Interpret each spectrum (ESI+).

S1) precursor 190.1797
81.0687 26 C6H9+
82.0715 7
95.0856 19 C7H11+ loss of C3H13NO2
99.0793 16 C6H11O+ loss of C4H13NO
104.9256 8
109.1038 7
111.1175 8 C8H15+ loss of C2H9NO2
127.0789 9
137.1320 100 C10H17+ loss of 2 H2O + NH3
137.9541 8
138.9952 7
143.9990 8
144.9835 9
149.9420 8
154.1312 6
155.1434 61 C10H19O+ loss of H2O + NH3
156.1539 9
167.9740 6
171.0957 9
172.1677 21
183.1225 11
190.1825 10
Composition C10H24NO2+; not identified further. (p = 0.96). Retention time: 3.7 min.

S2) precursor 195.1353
81.0679 3
91.0107 3
95.0856 5 C7H11+
98.9766 2
122.0690 2
131.9934 2
137.1322 11 C10H17+ loss of H3NaO2
138.1341 2
139.0727 2 C6H12NaO2+ loss of C4H8
140.9664 2
149.0986 3
151.0372 2
153.9833 2
155.1417 14 C10H19O+ loss of HNaO
159.1097 1
166.9656 2
168.9056 2
176.0856 3
178.1627 2
180.9249 3
185.1178 3
195.1355 100 C10H20NaO2+ precursor
C10H20NaO2+; most likely C10H20O2 as [M+Na]+. No structure assigned. This ion alone may not settle the call. (p = 0.93). Retention time: 3.8 min.

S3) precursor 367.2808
137.1358 6
149.1325 7 C11H17+
150.1028 8
151.1128 6 C10H15O+
185.0879 6
192.1262 7
193.1178 12
194.1209 4
194.8250 5
195.0388 6
195.1351 100 C10H20NaO2+
196.1380 23
197.1456 6
210.0745 6
212.9862 5
213.1400 6
266.0912 5
277.1784 5
278.9255 6
288.2151 5
289.1102 4
337.1907 6
Composition C20H40NaO4+; not identified further. This ion alone may not settle the call. (p = 0.93). Retention time: 3.8 min.

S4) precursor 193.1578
78.9941 9
81.0668 20
83.0841 9 C6H11+
91.0541 8 C7H7+
93.0685 8 C7H9+
105.0692 7 C8H9+ loss of C5H12O
111.0803 18 C7H11O+ loss of C6H10
119.0838 15
123.0791 9 C8H11O+ loss of C5H10
123.1166 13 C9H15+ loss of C4H6O
133.0994 25
135.1186 15
137.0962 9 C9H13O+ loss of C4H8
147.1168 9 C11H15+ loss of C2H6O
165.1625 15 C12H21+ loss of CO
166.0932 8
175.1481 94 C13H19+ loss of H2O
176.1515 12
177.1263 11 C12H17O+ loss of CH4
183.9078 9
184.0561 11
193.1581 100 C13H21O+ precursor
Composition C13H21O+; not identified further. (p = 0.99). Retention time: 4.3 min.
Possible structures for C13H20O [M+H]+ (probability): Cycloionone, CC1=CC=C2C(C)(C)CCCC2(C)O1 0.24; 1-methyl-6-propan-2-yl-1,2,3,3a,5,7a-hexahydroinden-4-one, CC(C)C1=CC2C(C)CCC2C(=O)C1 0.15; Edulan II, CC1CC=C2C(C)(C)CC=CC2(C)O1 0.09; other 0.52

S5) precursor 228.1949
91.0516 10
93.0686 9 C7H9+
95.0857 20 C7H11+
105.0662 9
109.1007 10 C8H13+
119.0892 24
120.0871 10
120.8705 10
123.0792 15 C8H11O+
133.0986 12
133.1172 12
137.0916 13
147.1173 20 C11H15+ loss of C2H11NO2
165.1593 22
175.1474 74 C13H19+ loss of 2 H2O + NH3
176.1519 9
193.1587 100 C13H21O+ loss of H2O + NH3
194.1615 19
210.1825 14
216.1079 9
221.1313 10
228.1952 10 C13H26NO2+ precursor
Composition C13H26NO2+; not identified further. (p = 0.95). Retention time: 4.4 min.

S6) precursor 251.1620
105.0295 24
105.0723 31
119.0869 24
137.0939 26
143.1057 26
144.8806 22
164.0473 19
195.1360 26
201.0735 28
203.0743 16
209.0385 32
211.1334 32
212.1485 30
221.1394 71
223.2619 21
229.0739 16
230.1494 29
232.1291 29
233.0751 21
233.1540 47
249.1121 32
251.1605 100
Unknown. Retention time: 4.5 min.

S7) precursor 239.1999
81.0643 8
95.0846 32 C7H11+
105.0685 7 C8H9+
107.0846 12 C8H11+
109.1010 13 C8H13+
119.0817 19
120.0861 6
121.0991 8
124.0849 7
125.0951 12 C8H13O+
135.1179 7 C10H15+
137.0940 10
147.1151 15
148.1413 7
175.1468 100 C13H19+ loss of C2H8O2
176.1516 9
177.1636 28 C13H21+ loss of C2H6O2
179.1803 6 C13H23+ loss of C2H4O2
203.1812 7
221.1894 51 C15H25O+ loss of H2O
222.1919 10
239.2001 26 C15H27O2+ precursor
Composition C15H27O2+; not identified further. (p = 0.99). Retention time: 5.9 min.

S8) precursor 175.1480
81.0695 6 C6H9+ loss of C7H10
91.0542 4 C7H7+ loss of C6H12
93.0689 8 C7H9+ loss of C6H10
95.0868 3 C7H11+ loss of C6H8
97.1005 1 C7H13+ loss of C6H6
104.0580 1
105.0690 16 C8H9+ loss of C5H10
106.0733 2
106.9926 1
107.0845 4 C8H11+ loss of C5H8
109.0997 3 C8H13+ loss of C5H6
119.0848 13 C9H11+ loss of C4H8
120.0884 1
121.1015 3 C9H13+ loss of C4H6
133.1005 11 C10H13+ loss of C3H6
134.1011 4
138.9930 1
147.1166 11 C11H15+ loss of C2H4
148.1194 3
149.0210 6
170.9451 1
175.1475 100 C13H19+ precursor
Composition C13H19+; not identified further. (p = 1.00). Retention time: 5.9 min.

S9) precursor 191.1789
81.0670 2
83.0856 9 C6H11+
84.0907 3
93.0722 2
97.0994 5
97.9881 3
105.0691 4 C8H9+ loss of C6H14
107.0849 10 C8H11+ loss of C6H12
109.1002 20 C8H13+ loss of C6H10
121.1002 33 C9H13+ loss of C5H10
122.1064 3
123.1131 2
135.1157 17 C10H15+ loss of C4H8
136.1186 5
149.1313 5 C11H17+ loss of C3H6
154.0326 3
163.1489 3 C12H19+ loss of C2H4
165.1620 2
170.0572 3
173.9079 3
175.1423 6
191.1785 100 C14H23+ precursor
Composition C14H23+; not identified further. (p = 1.00). Retention time: 6.2 min.

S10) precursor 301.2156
80.9481 7
117.0694 27 C9H9+
122.1020 8
131.0861 28 C10H11+
133.1008 72 C10H13+
143.0893 8
147.1146 13
159.1166 27 C12H15+
160.1203 14
173.0179 7
173.1316 100 C13H17+
174.1339 13
185.1308 16 C14H17+
200.0405 7
213.1619 12 C16H21+ loss of C4H8O2
223.1490 9 C17H19+ loss of C3H10O2
255.2116 74 C19H27+ loss of CH2O2
256.2144 22
257.2227 8
267.1368 7
283.2010 9
301.2134 63 C20H29O2+ precursor
Composition C20H29O2+; not identified further. Likely class: Prenol lipids. (p = 1.00). Retention time: 6.7 min.

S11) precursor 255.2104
105.8503 8
121.1028 14
131.0819 8
143.0846 10 C11H11+
147.1196 5
157.1000 11 C12H13+ loss of C7H14
158.1083 10
159.1127 9
159.1424 7
160.1220 10
170.1067 7
173.1325 100 C13H17+ loss of C6H10
174.1331 30
174.1756 14
184.2102 10
185.1322 18 C14H17+ loss of C5H10
185.1612 8
186.1369 11
199.1460 9
213.1606 17
237.2153 9
238.1838 11
Composition C19H27+; not identified further. May be an in-source fragment. (p = 0.94). Retention time: 6.7 min.

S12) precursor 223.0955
109.1150 9
115.9985 9
149.0226 100 C8H5O3+ loss of C4H10O
149.8182 2
150.0246 10
150.9128 3
151.0300 9
155.9758 3
159.9787 7
167.9562 8
177.0556 81 C10H9O3+ loss of C2H6O
178.0558 15
179.0567 8
181.9426 7
182.9604 6
184.8935 6
201.9798 6
Diethyl phthalate, C12H14O4, [M+H]+, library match (level 2). SMILES CCOC(=O)c1ccccc1C(=O)OCC. Compound class: Benzenoids > Benzene and substituted derivatives. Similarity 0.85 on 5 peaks. Retention time: 7.3 min.

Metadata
Source given for the study: Homo sapiens
Mass spectrometer: maXis
Preparation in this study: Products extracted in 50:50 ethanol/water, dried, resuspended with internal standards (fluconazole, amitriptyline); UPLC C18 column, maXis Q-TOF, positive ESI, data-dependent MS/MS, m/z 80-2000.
Run details: material: personal beauty product; method: UPLC-Q-TOF maXis positive mode
Data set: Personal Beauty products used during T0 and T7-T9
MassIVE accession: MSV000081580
